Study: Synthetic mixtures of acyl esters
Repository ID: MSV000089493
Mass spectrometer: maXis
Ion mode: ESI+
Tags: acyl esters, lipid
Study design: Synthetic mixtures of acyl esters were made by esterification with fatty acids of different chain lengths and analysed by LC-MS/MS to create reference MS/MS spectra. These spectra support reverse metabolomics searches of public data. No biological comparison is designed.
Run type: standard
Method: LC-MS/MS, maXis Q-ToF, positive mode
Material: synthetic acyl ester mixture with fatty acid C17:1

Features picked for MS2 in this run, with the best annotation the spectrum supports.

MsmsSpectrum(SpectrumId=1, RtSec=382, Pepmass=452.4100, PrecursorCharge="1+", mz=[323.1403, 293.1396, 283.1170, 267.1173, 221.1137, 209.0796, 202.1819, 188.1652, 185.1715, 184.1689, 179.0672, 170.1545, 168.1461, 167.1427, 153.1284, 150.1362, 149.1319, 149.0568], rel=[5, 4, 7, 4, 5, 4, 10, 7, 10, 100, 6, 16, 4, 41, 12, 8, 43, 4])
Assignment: Composition C28H54NO3+; not identified further. (p = 0.97).
Peak formulas, by exact mass: 149.1319: C11H17+; 167.1427: C11H19O+; 170.1545: C10H20NO+; 184.1689: C11H22NO+; 188.1652: C10H22NO2+

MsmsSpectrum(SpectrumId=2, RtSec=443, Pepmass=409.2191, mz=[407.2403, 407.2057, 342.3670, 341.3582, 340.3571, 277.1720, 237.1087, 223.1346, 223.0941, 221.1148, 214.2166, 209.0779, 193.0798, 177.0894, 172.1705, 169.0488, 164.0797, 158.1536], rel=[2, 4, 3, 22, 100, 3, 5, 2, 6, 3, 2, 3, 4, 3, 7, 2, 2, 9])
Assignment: No confident match or formula.

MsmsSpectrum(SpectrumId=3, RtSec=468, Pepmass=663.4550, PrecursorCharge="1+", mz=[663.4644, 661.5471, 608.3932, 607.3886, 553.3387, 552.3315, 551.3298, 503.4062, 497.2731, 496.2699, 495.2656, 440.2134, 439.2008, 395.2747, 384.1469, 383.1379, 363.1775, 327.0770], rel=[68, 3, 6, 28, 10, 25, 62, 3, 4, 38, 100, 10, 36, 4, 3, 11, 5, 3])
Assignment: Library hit: Tris(2,4-di-tert-butylphenyl)phosphate; C42H63O4P; [M+H]+; CC(C)(C)c1ccc(OP(=O)(Oc2ccc(C(C)(C)C)cc2C(C)(C)C)Oc2ccc(C(C)(C)C)cc2C(C)(C)C)c(C(C)(C)C)c1.
Peak formulas, by exact mass: 327.0770: C18H16O4P+; 495.2656: C30H40O4P+; 607.3886: C38H56O4P+ (loss of C4H8)

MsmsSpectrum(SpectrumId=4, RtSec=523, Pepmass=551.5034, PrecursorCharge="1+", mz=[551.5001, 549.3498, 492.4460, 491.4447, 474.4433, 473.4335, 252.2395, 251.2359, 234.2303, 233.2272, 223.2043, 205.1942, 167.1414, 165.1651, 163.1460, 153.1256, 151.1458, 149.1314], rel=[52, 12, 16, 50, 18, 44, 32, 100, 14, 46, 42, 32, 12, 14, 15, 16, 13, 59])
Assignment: Composition C35H67O4+; not identified further. Class: Fatty Acyls. (p = 0.99).
Peak formulas, by exact mass: 149.1314: C11H17+; 205.1942: C15H25+; 251.2359: C17H31O+; 473.4335: C32H57O2+ (loss of C3H10O2); 474.4433: C32H58O2+•; 491.4447: C32H59O3+ (loss of C3H8O); 551.5001: precursor

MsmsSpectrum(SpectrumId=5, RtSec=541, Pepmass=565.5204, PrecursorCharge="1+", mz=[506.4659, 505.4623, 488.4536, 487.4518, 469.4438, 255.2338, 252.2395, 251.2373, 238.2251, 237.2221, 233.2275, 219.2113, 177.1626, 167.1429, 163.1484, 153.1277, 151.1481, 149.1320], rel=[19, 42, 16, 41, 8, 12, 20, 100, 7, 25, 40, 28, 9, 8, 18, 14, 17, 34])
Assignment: Composition C36H69O4+; not identified further. Class: Fatty Acyls. (p = 0.99).
Peak formulas, by exact mass: 149.1320: C11H17+; 151.1481: C11H19+; 153.1277: C10H17O+; 163.1484: C12H19+; 167.1429: C11H19O+; 177.1626: C13H21+; 219.2113: C16H27+; 251.2373: C17H31O+; 505.4623: C33H61O3+ (loss of C3H8O)

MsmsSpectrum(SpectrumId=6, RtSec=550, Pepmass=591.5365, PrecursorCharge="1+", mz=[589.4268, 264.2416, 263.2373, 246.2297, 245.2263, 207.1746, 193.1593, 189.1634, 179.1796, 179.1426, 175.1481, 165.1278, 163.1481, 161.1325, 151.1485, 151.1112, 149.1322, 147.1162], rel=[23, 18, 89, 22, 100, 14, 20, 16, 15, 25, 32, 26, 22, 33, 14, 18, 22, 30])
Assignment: Composition C38H71O4+; not identified further. Class: Fatty Acyls. (p = 0.94).
Peak formulas, by exact mass: 147.1162: C11H15+; 149.1322: C11H17+; 151.1112: C10H15O+; 151.1485: C11H19+; 161.1325: C12H17+; 163.1481: C12H19+; 165.1278: C11H17O+; 175.1481: C13H19+; 179.1426: C12H19O+; 179.1796: C13H23+; 189.1634: C14H21+; 193.1593: C13H21O+; 207.1746: C14H23O+; 245.2263: C18H29+; 263.2373: C18H31O+

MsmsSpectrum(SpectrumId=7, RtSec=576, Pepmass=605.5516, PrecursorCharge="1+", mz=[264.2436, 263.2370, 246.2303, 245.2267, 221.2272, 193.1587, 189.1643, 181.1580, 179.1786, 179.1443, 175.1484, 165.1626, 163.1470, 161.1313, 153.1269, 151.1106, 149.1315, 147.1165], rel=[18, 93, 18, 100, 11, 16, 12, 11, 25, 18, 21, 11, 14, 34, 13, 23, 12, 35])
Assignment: Composition C39H73O4+; not identified further. Class: Fatty Acyls. (p = 0.95).
Peak formulas, by exact mass: 147.1165: C11H15+; 149.1315: C11H17+; 151.1106: C10H15O+; 153.1269: C10H17O+; 161.1313: C12H17+; 163.1470: C12H19+; 165.1626: C12H21+; 175.1484: C13H19+; 179.1786: C13H23+; 181.1580: C12H21O+; 189.1643: C14H21+; 193.1587: C13H21O+; 245.2267: C18H29+; 263.2370: C18H31O+

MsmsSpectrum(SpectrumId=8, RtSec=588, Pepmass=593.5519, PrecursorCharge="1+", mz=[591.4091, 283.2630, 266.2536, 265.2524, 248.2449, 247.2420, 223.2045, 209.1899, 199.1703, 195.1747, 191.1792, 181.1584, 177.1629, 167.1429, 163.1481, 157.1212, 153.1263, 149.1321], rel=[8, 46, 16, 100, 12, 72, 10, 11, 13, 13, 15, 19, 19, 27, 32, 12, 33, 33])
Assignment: Composition C38H73O4+; not identified further. Class: Fatty Acyls. (p = 0.98).
Peak formulas, by exact mass: 149.1321: C11H17+; 153.1263: C10H17O+; 157.1212: C9H17O2+; 163.1481: C12H19+; 167.1429: C11H19O+; 177.1629: C13H21+; 181.1584: C12H21O+; 191.1792: C14H23+; 195.1747: C13H23O+; 209.1899: C14H25O+; 223.2045: C15H27O+; 247.2420: C18H31+; 265.2524: C18H33O+; 283.2630: C18H35O2+

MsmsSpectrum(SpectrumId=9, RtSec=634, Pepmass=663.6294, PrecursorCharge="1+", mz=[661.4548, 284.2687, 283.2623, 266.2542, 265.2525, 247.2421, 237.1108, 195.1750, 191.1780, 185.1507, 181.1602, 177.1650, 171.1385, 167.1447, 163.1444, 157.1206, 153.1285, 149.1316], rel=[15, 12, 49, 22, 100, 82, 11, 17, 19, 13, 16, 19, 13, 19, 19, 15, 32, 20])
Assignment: Composition C43H83O4+; not identified further. Class: Fatty Acyls. (p = 0.98).
Peak formulas, by exact mass: 149.1316: C11H17+; 171.1385: C10H19O2+; 195.1750: C13H23O+; 247.2421: C18H31+; 265.2525: C18H33O+; 283.2623: C18H35O2+
